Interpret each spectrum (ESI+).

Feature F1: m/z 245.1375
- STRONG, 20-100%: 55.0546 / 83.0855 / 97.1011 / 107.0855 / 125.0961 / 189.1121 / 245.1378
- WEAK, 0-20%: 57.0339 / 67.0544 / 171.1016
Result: Ion formula C12H21O5+; adduct and structure open. Confidence 1.00. RT 3.7 min.
Fragment ions: m/z 245.1378 precursor; m/z 189.1121 C9H17O4+ (C3H4O lost); m/z 171.1016 C9H15O3+ (C3H6O2 lost); m/z 107.0855 C8H11+ (C4H10O5 lost); m/z 97.1011 C7H13+ (C5H8O5 lost); m/z 83.0855 C6H11+ (C6H10O5 lost); m/z 67.0544 C5H7+ (C7H14O5 lost); m/z 57.0339 C3H5O+ (C9H16O4 lost); m/z 55.0546 C4H7+ (C8H14O5 lost)

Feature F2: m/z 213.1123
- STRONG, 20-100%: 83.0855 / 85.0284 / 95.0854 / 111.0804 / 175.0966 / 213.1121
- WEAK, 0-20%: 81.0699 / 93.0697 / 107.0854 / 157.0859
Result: Ion formula C11H17O4+; adduct and structure open. Confidence 0.99. RT 3.7 min.
Fragment ions: m/z 213.1121 precursor; m/z 175.0966 C8H15O4+ (C3H2 lost); m/z 157.0859 C8H13O3+ (C3H4O lost); m/z 111.0804 C7H11O+ (C4H6O3 lost); m/z 107.0854 C8H11+ (C3H6O4 lost); m/z 95.0854 C7H11+ (C4H6O4 lost); m/z 93.0697 C7H9+ (C4H8O4 lost); m/z 85.0284 C4H5O2+ (C7H12O2 lost); m/z 83.0855 C6H11+ (C5H6O4 lost); m/z 81.0699 C6H9+ (C5H8O4 lost)

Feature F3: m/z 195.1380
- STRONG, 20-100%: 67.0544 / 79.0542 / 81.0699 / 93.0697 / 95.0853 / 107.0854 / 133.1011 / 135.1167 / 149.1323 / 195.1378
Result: Ion formula C12H19O2+; adduct and structure open. Confidence 0.92. RT 3.7 min.
Fragment ions: m/z 195.1378 precursor; m/z 149.1323 C11H17+ (CH2O2 lost); m/z 135.1167 C10H15+ (C2H4O2 lost); m/z 133.1011 C10H13+ (C2H6O2 lost); m/z 107.0854 C8H11+ (C4H8O2 lost); m/z 95.0853 C7H11+ (C5H8O2 lost); m/z 93.0697 C7H9+ (C5H10O2 lost); m/z 81.0699 C6H9+ (C6H10O2 lost); m/z 79.0542 C6H7+ (C6H12O2 lost); m/z 67.0544 C5H7+ (C7H12O2 lost)

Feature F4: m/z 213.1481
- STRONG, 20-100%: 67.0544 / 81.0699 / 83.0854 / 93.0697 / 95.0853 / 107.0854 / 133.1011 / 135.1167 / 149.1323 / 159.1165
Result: Ion formula C12H21O3+; adduct and structure open. Confidence 1.00. RT 3.7 min.
Fragment ions: m/z 159.1165 C12H15+ (3 H2O lost); m/z 149.1323 C11H17+ (CH2O2 + H2O lost); m/z 135.1167 C10H15+ (C2H6O3 lost); m/z 133.1011 C10H13+ (C2H8O3 lost); m/z 107.0854 C8H11+ (C4H10O3 lost); m/z 95.0853 C7H11+ (C5H10O3 lost); m/z 93.0697 C7H9+ (C5H12O3 lost); m/z 83.0854 C6H11+ (C6H10O3 lost); m/z 81.0699 C6H9+ (C6H12O3 lost); m/z 67.0544 C5H7+ (C7H14O3 lost)

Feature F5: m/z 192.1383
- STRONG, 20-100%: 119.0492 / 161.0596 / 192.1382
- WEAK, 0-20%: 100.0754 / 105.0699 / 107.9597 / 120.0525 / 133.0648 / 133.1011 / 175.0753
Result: Ion formula C12H18NO+; adduct and structure open. Confidence 1.00. RT 3.8 min.
Fragment ions: m/z 192.1382 precursor; m/z 133.1011 C10H13+ (C2H5NO lost); m/z 133.0648 C9H9O+ (C3H9N lost); m/z 119.0492 C8H7O+ (C4H11N lost); m/z 105.0699 C8H9+ (C4H9NO lost); m/z 100.0754 C5H10NO+ (C7H8 lost)

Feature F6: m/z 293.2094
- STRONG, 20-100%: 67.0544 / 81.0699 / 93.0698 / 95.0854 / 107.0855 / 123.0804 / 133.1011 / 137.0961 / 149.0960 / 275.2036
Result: No annotation. RT 3.8 min.

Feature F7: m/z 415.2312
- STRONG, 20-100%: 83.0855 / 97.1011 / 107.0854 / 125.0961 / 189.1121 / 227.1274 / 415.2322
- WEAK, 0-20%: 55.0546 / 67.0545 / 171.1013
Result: Ion formula C21H35O8+; adduct and structure open. Confidence 0.94. RT 3.8 min.
Fragment ions: m/z 415.2322 precursor; m/z 227.1274 C12H19O4+ (C9H16O4 lost); m/z 189.1121 C9H17O4+; m/z 171.1013 C9H15O3+; m/z 107.0854 C8H11+; m/z 97.1011 C7H13+; m/z 83.0855 C6H11+; m/z 67.0545 C5H7+; m/z 55.0546 C4H7+

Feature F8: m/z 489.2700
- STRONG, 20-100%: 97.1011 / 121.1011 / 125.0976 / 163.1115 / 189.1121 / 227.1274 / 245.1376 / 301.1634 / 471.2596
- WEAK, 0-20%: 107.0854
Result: Ion formula C24H41O10+; adduct and structure open. Confidence 0.98. RT 3.9 min.
Fragment ions: m/z 471.2596 C24H39O9+ (H2O lost); m/z 301.1634 C15H25O6+ (C9H16O4 lost); m/z 245.1376 C12H21O5+; m/z 227.1274 C12H19O4+; m/z 189.1121 C9H17O4+; m/z 163.1115 C11H15O+; m/z 121.1011 C9H13+; m/z 107.0854 C8H11+; m/z 97.1011 C7H13+

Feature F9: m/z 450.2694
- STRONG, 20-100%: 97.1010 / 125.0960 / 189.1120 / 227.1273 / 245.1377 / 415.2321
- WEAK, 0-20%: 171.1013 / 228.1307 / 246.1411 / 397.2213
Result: Best ion formula, uncertain: C21H40NO9+. RT 3.9 min.
Fragment ions: m/z 415.2321 C21H35O8+ (H2O + NH3 lost); m/z 397.2213 C21H33O7+ (2 H2O + NH3 lost); m/z 245.1377 C12H21O5+; m/z 227.1273 C12H19O4+; m/z 189.1120 C9H17O4+; m/z 171.1013 C9H15O3+; m/z 97.1010 C7H13+

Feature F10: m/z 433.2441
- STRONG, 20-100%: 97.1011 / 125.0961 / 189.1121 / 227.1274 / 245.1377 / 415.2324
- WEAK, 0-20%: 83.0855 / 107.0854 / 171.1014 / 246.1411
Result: Best ion formula, uncertain: C21H37O9+. RT 3.9 min.
Fragment ions: m/z 415.2324 C21H35O8+ (H2O lost); m/z 245.1377 C12H21O5+ (C9H16O4 lost); m/z 227.1274 C12H19O4+; m/z 189.1121 C9H17O4+; m/z 171.1014 C9H15O3+; m/z 107.0854 C8H11+; m/z 97.1011 C7H13+; m/z 83.0855 C6H11+

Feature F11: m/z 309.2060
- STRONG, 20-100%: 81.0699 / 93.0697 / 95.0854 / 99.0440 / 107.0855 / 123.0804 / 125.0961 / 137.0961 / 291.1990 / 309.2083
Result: Ion formula C18H29O4+; adduct and structure open. Confidence 1.00. RT 3.9 min.
Fragment ions: m/z 309.2083 precursor; m/z 137.0961 C9H13O+ (C9H16O3 lost); m/z 107.0855 C8H11+; m/z 99.0440 C5H7O2+; m/z 95.0854 C7H11+; m/z 93.0697 C7H9+; m/z 81.0699 C6H9+

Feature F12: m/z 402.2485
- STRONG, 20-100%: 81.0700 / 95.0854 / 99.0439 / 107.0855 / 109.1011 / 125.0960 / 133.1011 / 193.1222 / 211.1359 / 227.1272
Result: Best ion formula, uncertain: C20H36NO7+. Another ion of the same compound would help confirm this. Confidence 0.90. RT 3.9 min.
Fragment ions: m/z 227.1272 C12H19O4+ (C8H17NO3 lost); m/z 193.1222 C12H17O2+; m/z 133.1011 C10H13+; m/z 109.1011 C8H13+; m/z 107.0855 C8H11+; m/z 99.0439 C5H7O2+; m/z 95.0854 C7H11+; m/z 81.0700 C6H9+

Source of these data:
Organism: Homo sapiens
Mass spectrometer: Q Exactive
Preparation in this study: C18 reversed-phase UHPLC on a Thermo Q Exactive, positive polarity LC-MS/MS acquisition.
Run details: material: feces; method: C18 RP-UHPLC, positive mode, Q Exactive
Dataset: ONR HumanStudy
Accession: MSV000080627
